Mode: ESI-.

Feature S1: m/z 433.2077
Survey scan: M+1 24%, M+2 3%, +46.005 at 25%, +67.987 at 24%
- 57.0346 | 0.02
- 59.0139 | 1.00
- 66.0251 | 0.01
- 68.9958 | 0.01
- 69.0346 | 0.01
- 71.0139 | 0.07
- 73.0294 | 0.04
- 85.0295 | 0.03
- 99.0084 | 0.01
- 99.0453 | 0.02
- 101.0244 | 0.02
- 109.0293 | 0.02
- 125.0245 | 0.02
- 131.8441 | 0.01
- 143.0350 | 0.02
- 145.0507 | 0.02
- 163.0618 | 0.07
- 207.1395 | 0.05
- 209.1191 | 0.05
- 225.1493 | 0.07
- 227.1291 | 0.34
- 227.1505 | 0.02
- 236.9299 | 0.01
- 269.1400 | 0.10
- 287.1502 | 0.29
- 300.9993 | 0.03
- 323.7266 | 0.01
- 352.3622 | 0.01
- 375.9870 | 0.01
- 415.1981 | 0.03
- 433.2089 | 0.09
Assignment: Ion C20H33O10-, likely [M-H]- of C20H34O10; structure open. (p = 0.99). Observed at 6.1 min. CE 60.
Peaks:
m/z 433.2089 C20H33O10- (precursor)
m/z 287.1502 C14H23O6- (C6H10O4 lost)
m/z 269.1400 C14H21O5- (C6H12O5 lost)
m/z 227.1291 C12H19O4-
m/z 225.1493 C13H21O3-
m/z 209.1191 C12H17O3-
m/z 207.1395 C13H19O2-
m/z 163.0618 C6H11O5-
m/z 71.0139 C3H3O2-
m/z 59.0139 C2H3O2-

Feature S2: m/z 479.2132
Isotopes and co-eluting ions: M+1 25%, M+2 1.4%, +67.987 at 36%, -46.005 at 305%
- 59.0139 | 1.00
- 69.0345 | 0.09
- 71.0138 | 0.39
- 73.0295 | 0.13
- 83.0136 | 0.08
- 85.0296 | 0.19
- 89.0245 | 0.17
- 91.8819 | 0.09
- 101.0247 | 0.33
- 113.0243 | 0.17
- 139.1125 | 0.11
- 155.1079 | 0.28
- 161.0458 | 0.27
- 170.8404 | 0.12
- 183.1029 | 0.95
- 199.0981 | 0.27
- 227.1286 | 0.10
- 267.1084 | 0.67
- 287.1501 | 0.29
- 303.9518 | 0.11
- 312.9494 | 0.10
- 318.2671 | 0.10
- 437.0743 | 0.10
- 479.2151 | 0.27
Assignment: Ion formula C21H35O12-; adduct and structure open. (p = 1.00). Observed at 6.1 min. CE 60.
Peaks:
m/z 479.2151 C21H35O12- (precursor)
m/z 287.1501 C14H23O6- (C7H12O6 lost)
m/z 267.1084 C10H19O8-
m/z 227.1286 C12H19O4-
m/z 199.0981 C10H15O4-
m/z 183.1029 C10H15O3-
m/z 161.0458 C6H9O5-
m/z 155.1079 C9H15O2-
m/z 139.1125 C9H15O-
m/z 113.0243 C5H5O3-
m/z 101.0247 C4H5O3-
m/z 89.0245 C3H5O3-
m/z 85.0296 C4H5O2-
m/z 83.0136 C4H3O2-
m/z 73.0295 C3H5O2-
m/z 71.0138 C3H3O2-
m/z 69.0345 C4H5O-
m/z 59.0139 C2H3O2-

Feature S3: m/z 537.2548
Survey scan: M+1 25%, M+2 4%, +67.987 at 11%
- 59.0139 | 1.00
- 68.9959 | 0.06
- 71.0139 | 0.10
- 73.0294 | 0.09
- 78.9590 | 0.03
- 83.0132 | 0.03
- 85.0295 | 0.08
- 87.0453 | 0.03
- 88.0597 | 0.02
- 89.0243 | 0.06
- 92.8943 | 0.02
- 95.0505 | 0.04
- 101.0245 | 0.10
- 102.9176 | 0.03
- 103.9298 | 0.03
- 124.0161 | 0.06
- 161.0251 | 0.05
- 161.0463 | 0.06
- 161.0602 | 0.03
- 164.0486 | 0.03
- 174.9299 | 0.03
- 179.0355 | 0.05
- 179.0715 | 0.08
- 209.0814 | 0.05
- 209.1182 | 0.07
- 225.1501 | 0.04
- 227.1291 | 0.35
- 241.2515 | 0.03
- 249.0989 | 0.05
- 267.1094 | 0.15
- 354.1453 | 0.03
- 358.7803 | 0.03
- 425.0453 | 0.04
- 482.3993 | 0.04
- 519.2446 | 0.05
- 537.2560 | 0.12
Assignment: Ion C24H41O13-, likely [M-H]- of C24H42O13; structure open. (p = 0.94). Observed at 6.1 min. CE 60.
Peaks:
m/z 537.2560 C24H41O13- (precursor)
m/z 519.2446 C24H39O12- (H2O lost)
m/z 267.1094 C10H19O8-
m/z 249.0989 C10H17O7-
m/z 227.1291 C12H19O4-
m/z 225.1501 C13H21O3-
m/z 209.1182 C12H17O3-
m/z 209.0814 C11H13O4-
m/z 179.0715 C10H11O3-
m/z 179.0355 C9H7O4-
m/z 161.0463 C6H9O5-
m/z 161.0251 C9H5O3-
m/z 101.0245 C4H5O3-
m/z 89.0243 C3H5O3-
m/z 85.0295 C4H5O2-
m/z 73.0294 C3H5O2-
m/z 71.0139 C3H3O2-
m/z 59.0139 C2H3O2-

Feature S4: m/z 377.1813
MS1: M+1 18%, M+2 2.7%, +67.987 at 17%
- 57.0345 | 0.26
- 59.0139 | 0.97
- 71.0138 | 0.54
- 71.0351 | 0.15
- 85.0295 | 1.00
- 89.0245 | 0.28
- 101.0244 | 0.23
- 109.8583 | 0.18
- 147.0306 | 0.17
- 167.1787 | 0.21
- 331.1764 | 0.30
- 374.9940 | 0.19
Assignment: Ion formula C17H29O9-; adduct and structure open. (p = 0.98). Observed at 6.1 min. CE 60.
Peaks:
m/z 331.1764 C16H27O7- (CH2O2 lost)
m/z 147.0306 C5H7O5-
m/z 101.0244 C4H5O3-
m/z 89.0245 C3H5O3-
m/z 85.0295 C4H5O2-
m/z 71.0138 C3H3O2-
m/z 59.0139 C2H3O2-
m/z 57.0345 C3H5O-

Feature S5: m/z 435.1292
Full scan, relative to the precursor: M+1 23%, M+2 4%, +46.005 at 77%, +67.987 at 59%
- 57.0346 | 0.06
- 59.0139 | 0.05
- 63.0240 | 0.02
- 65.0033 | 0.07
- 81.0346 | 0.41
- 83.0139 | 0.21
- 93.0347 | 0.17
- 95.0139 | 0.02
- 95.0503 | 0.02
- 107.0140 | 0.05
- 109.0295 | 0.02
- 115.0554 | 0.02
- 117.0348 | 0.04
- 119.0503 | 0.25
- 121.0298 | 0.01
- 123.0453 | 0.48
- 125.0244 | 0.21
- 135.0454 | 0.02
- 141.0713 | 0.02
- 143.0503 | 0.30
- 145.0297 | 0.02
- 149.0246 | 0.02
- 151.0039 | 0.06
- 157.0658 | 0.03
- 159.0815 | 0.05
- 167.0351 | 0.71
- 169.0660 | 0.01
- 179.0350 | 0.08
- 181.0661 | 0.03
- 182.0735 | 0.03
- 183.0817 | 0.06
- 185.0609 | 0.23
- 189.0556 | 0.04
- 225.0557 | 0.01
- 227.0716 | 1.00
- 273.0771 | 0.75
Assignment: Ion formula C21H23O10-; adduct and structure open. Likely class: Stilbenes. (p = 1.00). Observed at 6.1 min. CE 60.
Peaks:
m/z 273.0771 C15H13O5- (C6H10O5 lost)
m/z 227.0716 C14H11O3-
m/z 185.0609 C12H9O2-
m/z 183.0817 C13H11O-
m/z 179.0350 C9H7O4-
m/z 167.0351 C8H7O4-
m/z 159.0815 C11H11O-
m/z 143.0503 C10H7O-
m/z 125.0244 C6H5O3-
m/z 123.0453 C7H7O2-
m/z 119.0503 C8H7O-
m/z 93.0347 C6H5O-
m/z 83.0139 C4H3O2-
m/z 81.0346 C5H5O-
m/z 65.0033 C4HO-
m/z 59.0139 C2H3O2-
m/z 57.0346 C3H5O-

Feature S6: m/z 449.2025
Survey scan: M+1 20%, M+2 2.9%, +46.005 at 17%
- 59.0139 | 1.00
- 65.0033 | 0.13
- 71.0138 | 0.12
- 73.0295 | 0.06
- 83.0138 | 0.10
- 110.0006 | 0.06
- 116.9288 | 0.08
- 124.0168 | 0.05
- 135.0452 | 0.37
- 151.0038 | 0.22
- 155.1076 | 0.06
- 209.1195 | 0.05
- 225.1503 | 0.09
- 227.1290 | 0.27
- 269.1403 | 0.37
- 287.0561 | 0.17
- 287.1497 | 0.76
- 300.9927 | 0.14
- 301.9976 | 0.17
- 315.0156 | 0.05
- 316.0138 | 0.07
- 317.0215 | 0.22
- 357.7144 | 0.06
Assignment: Ion formula C20H33O11-; adduct and structure open. (p = 0.99). Observed at 6.1 min. CE 60.
Peaks:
m/z 287.1497 C14H23O6- (C6H10O5 lost)
m/z 269.1403 C14H21O5- (C6H12O6 lost)
m/z 227.1290 C12H19O4-
m/z 225.1503 C13H21O3-
m/z 155.1076 C9H15O2-
m/z 135.0452 C8H7O2-
m/z 83.0138 C4H3O2-
m/z 73.0295 C3H5O2-
m/z 71.0138 C3H3O2-
m/z 65.0033 C4HO-
m/z 59.0139 C2H3O2-

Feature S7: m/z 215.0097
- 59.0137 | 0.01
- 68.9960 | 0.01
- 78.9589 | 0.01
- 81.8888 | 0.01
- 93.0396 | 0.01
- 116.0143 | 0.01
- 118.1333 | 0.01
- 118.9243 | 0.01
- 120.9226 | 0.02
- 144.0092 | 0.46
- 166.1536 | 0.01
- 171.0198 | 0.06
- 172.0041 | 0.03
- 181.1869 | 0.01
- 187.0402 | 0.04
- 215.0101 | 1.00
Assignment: Ion C10H3N2O4-, likely [M-H]- of C10H4N2O4; structure open. (p = 0.98). Observed at 6.1 min. CE 60.
Chance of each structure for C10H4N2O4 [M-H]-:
pyrrolo[3,4-f]isoindole-1,3,5,7-tetrone, O=c1[nH]c(=O)c2cc3c(=O)[nH]c(=O)c3cc12: 49%
pyrrolo[3,4-e]isoindole-1,3,6,8-tetrone, O=c1[nH]c(=O)c2c1ccc1c(=O)[nH]c(=O)c12: 11%
3,5-diiminofuro[3,4-f][2]benzofuran-1,7-dione, N=c1oc(=O)c2cc3c(=O)oc(=N)c3cc12: 4%
other: 36%

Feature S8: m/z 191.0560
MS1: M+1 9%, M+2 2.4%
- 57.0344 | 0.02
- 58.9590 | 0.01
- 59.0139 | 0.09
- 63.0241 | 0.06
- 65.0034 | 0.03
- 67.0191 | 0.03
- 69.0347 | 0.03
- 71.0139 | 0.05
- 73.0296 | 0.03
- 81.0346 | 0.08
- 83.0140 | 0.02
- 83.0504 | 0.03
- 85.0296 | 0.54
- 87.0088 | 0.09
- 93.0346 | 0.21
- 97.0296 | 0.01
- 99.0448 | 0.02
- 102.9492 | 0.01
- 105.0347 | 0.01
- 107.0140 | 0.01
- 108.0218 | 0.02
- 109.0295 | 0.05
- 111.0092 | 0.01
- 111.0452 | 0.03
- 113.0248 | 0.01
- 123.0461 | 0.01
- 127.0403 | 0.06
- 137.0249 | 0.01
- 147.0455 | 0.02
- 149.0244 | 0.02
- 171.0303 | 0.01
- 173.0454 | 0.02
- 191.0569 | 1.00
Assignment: Level 2: Quinic acid | C7H12O6 | [M-H]- | O=C(O)C1(O)CC(O)C(O)C(O)C1. Class: Organic oxygen compounds / Organooxygen compounds. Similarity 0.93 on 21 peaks. Observed at 6.2 min. CE 60.
Peaks:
m/z 191.0569 C7H11O6- (precursor)
m/z 173.0454 C7H9O5- (H2O lost)
m/z 137.0249 C7H5O3- (3 H2O lost)
m/z 127.0403 C6H7O3- (CH2O2 + H2O lost)
m/z 113.0248 C5H5O3- (C2H6O3 lost)
m/z 111.0452 C6H7O2- (CH4O4 lost)
m/z 109.0295 C6H5O2- (CH6O4 lost)
m/z 99.0448 C5H7O2- (C2H4O4 lost)
m/z 97.0296 C5H5O2- (C2H6O4 lost)
m/z 93.0346 C6H5O- (CH6O5 lost)
m/z 87.0088 C3H3O3- (C4H8O3 lost)
m/z 85.0296 C4H5O2- (C3H6O4 lost)
m/z 83.0504 C5H7O- (C2H4O5 lost)
m/z 81.0346 C5H5O- (C2H6O5 lost)
m/z 73.0296 C3H5O2- (C4H6O4 lost)
m/z 71.0139 C3H3O2- (C4H8O4 lost)
m/z 69.0347 C4H5O- (C3H6O5 lost)
m/z 67.0191 C4H3O- (C3H8O5 lost)
m/z 59.0139 C2H3O2- acetate or sugar cross-ring ion
m/z 57.0344 C3H5O- (C4H6O5 lost)

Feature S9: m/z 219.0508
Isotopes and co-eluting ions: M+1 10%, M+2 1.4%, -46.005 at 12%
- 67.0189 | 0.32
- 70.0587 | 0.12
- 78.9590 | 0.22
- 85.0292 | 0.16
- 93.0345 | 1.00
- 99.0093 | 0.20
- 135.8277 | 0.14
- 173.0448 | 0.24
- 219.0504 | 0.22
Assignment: Ion formula C8H11O7-; adduct and structure open. Likely class: Organooxygen compounds. (p = 0.99). Observed at 6.2 min. CE 60.
Peaks:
m/z 219.0504 C8H11O7- (precursor)
m/z 173.0448 C7H9O5- (CH2O2 lost)
m/z 99.0093 C4H3O3- (C4H8O4 lost)
m/z 93.0345 C6H5O- (C2H6O6 lost)
m/z 85.0292 C4H5O2- (C4H6O5 lost)
m/z 67.0189 C4H3O- (C4H8O6 lost)

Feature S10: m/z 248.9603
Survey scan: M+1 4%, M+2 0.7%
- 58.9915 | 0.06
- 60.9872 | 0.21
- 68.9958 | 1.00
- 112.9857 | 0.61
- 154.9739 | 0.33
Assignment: Ion formula C4F6NaO4-; adduct and structure open. Another ion of the same compound would help confirm this. (p = 0.96). Observed at 6.2 min. CE 60.
Peaks:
m/z 154.9739 C2F4NaO2- (C2F2O2 lost)
m/z 112.9857 C2F3O2- (C2F3NaO2 lost)
m/z 68.9958 CF3- (C3F3NaO4 lost)

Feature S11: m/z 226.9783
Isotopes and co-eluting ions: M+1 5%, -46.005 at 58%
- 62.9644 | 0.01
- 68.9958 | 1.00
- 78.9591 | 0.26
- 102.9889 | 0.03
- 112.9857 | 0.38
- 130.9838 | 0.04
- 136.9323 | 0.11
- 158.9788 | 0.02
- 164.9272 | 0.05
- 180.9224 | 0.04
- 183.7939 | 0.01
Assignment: Ion formula C4HF6O4-; adduct and structure open. Likely class: Carboxylic acids and derivatives. (p = 0.98). Observed at 6.2 min. CE 60.
Peaks:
m/z 112.9857 C2F3O2- (C2HF3O2 lost)
m/z 68.9958 CF3- (C3HF3O4 lost)

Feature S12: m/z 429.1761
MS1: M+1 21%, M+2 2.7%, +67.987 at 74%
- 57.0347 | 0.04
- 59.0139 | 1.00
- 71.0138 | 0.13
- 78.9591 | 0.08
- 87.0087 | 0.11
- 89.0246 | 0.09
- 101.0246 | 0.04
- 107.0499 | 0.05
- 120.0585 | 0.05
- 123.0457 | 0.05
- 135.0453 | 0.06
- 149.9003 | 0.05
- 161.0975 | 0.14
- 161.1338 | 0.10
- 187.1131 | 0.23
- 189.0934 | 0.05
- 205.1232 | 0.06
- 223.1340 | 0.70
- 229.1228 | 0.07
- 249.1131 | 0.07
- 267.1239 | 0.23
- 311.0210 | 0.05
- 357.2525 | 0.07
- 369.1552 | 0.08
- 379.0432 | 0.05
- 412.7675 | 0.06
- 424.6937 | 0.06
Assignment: Ion C20H29O10-, likely [M-H]- of C20H30O10; structure open. (p = 0.96). Observed at 6.2 min. CE 60.
Peaks:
m/z 369.1552 C18H25O8- (C2H4O2 lost)
m/z 267.1239 C14H19O5- (C6H10O5 lost)
m/z 249.1131 C14H17O4- (C6H12O6 lost)
m/z 229.1228 C15H17O2-
m/z 223.1340 C13H19O3-
m/z 205.1232 C13H17O2-
m/z 187.1131 C13H15O-
m/z 161.1338 C12H17-
m/z 161.0975 C11H13O-
m/z 135.0453 C8H7O2-
m/z 123.0457 C7H7O2-
m/z 107.0499 C7H7O-
m/z 89.0246 C3H5O3-
m/z 87.0087 C3H3O3-
m/z 71.0138 C3H3O2-
m/z 59.0139 C2H3O2-

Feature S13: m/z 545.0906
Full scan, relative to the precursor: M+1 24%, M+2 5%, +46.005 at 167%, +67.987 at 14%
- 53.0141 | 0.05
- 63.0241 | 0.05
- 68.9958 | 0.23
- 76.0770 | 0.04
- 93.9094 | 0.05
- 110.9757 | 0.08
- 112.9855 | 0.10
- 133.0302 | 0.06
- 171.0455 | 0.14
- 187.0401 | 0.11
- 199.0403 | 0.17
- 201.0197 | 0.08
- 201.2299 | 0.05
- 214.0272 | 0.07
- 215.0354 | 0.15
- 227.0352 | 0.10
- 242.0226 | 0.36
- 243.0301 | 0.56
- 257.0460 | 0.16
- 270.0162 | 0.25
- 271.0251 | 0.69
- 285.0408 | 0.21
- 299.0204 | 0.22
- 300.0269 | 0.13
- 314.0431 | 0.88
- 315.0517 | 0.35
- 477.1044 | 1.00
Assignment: No confident match or formula. Observed at 6.2 min. CE 60.

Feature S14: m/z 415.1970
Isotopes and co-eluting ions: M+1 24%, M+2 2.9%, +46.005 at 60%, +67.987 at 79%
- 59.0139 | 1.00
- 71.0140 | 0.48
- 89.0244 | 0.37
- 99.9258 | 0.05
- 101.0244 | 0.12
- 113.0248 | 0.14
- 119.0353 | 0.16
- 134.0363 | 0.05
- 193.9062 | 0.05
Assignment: Ion formula C20H31O9-; adduct and structure open. (p = 1.00). Observed at 6.3 min. CE 60.
Peaks:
m/z 119.0353 C4H7O4-
m/z 113.0248 C5H5O3-
m/z 101.0244 C4H5O3-
m/z 89.0244 C3H5O3-
m/z 71.0140 C3H3O2-
m/z 59.0139 C2H3O2-

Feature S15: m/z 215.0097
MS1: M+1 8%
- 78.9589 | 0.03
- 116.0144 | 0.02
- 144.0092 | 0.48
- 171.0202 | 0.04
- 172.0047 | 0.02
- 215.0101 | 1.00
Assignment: Ion C10H3N2O4-, likely [M-H]- of C10H4N2O4; structure open. (p = 0.99). Observed at 6.3 min. CE 60.
Chance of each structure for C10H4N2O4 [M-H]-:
pyrrolo[3,4-f]isoindole-1,3,5,7-tetrone, O=c1[nH]c(=O)c2cc3c(=O)[nH]c(=O)c3cc12: 49%
pyrrolo[3,4-e]isoindole-1,3,6,8-tetrone, O=c1[nH]c(=O)c2c1ccc1c(=O)[nH]c(=O)c12: 11%
3,5-diiminofuro[3,4-f][2]benzofuran-1,7-dione, N=c1oc(=O)c2cc3c(=O)oc(=N)c3cc12: 4%
other: 36%

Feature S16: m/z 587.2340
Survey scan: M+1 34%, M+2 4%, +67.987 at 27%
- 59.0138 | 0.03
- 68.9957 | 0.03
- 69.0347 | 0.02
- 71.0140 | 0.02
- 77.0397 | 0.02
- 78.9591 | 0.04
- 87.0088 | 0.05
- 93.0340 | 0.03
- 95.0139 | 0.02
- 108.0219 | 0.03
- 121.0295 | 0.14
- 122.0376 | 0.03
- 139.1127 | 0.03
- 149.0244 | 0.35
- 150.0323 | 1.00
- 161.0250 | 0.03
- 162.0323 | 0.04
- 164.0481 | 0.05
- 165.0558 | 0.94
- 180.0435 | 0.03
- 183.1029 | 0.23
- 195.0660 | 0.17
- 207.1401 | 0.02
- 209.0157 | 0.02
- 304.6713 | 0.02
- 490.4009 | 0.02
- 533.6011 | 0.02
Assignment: Ion C27H39O14-, likely [M+HCOO]- of C26H38O12; structure open. (p = 0.99). Observed at 6.3 min. CE 60.
Chance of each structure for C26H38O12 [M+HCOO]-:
C=CC(C)(O)CCC=C(C)C(=O)OCC1OC(OCC(O)C(O)c2ccc(O)c(OC)c2)C(O)C(O)C1O: 10%
C=CC(C)(O)CCC=C(C)C(=O)OCC1OC(Oc2ccc(C(O)C(O)CO)cc2OC)C(O)C(O)C1O (in silico): 5%
other: 85%
Peaks:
m/z 195.0660 C10H11O4-
m/z 183.1029 C10H15O3-
m/z 165.0558 C9H9O3-
m/z 150.0323 C8H6O3-•
m/z 149.0244 C8H5O3-
m/z 121.0295 C7H5O2-
m/z 87.0088 C3H3O3-

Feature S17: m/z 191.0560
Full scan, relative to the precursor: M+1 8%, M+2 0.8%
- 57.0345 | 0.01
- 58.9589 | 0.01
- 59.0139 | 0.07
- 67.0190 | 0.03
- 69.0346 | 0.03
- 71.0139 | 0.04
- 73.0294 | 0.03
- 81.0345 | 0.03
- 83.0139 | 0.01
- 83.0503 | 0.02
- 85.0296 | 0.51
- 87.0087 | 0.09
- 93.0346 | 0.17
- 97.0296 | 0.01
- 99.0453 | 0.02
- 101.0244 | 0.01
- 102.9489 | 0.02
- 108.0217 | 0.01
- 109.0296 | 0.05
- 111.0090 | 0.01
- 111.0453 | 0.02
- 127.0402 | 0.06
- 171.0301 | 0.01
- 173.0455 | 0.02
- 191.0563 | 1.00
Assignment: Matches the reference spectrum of Quinic acid. Formula C7H12O6, ion [M-H]-, structure O=C(O)C1(O)CC(O)C(O)C(O)C1. Belongs to Organooxygen compounds. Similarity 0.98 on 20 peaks. Observed at 6.3 min. CE 60.
Peaks:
m/z 191.0563 C7H11O6- (precursor)
m/z 173.0455 C7H9O5- (H2O lost)
m/z 127.0402 C6H7O3- (CH2O2 + H2O lost)
m/z 111.0453 C6H7O2- (CH4O4 lost)
m/z 109.0296 C6H5O2- (CH6O4 lost)
m/z 101.0244 C4H5O3- (C3H6O3 lost)
m/z 99.0453 C5H7O2- (C2H4O4 lost)
m/z 97.0296 C5H5O2- (C2H6O4 lost)
m/z 93.0346 C6H5O- (CH6O5 lost)
m/z 87.0087 C3H3O3- (C4H8O3 lost)
m/z 85.0296 C4H5O2- (C3H6O4 lost)
m/z 83.0503 C5H7O- (C2H4O5 lost)
m/z 81.0345 C5H5O- (C2H6O5 lost)
m/z 73.0294 C3H5O2- (C4H6O4 lost)
m/z 71.0139 C3H3O2- (C4H8O4 lost)
m/z 69.0346 C4H5O- (C3H6O5 lost)
m/z 67.0190 C4H3O- (C3H8O5 lost)
m/z 59.0139 C2H3O2- acetate or sugar cross-ring ion
m/z 57.0345 C3H5O- (C4H6O5 lost)

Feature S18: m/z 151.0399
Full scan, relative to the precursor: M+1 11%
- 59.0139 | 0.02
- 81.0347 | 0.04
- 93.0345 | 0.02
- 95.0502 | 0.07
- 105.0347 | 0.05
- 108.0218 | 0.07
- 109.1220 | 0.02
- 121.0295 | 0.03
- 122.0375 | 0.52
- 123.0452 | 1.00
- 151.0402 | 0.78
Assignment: Ion formula C8H7O3-; adduct and structure open. (p = 1.00). Observed at 6.3 min. CE 60.
Peaks:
m/z 151.0402 C8H7O3- (precursor)
m/z 123.0452 C7H7O2- (CO lost)
m/z 122.0375 C7H6O2-•
m/z 105.0347 C7H5O- (CH2O2 lost)
m/z 95.0502 C6H7O- (C2O2 lost)

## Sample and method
Mass spectrometer: Thermo Q Exactive Orbitrap
Sample metadata: method: negative mode; run type: pooled QC; chromatography: Reversed phase; ACQUITY UPLC BEH C18 (100 x 2.1mm,1.7um); material: Plant
Project: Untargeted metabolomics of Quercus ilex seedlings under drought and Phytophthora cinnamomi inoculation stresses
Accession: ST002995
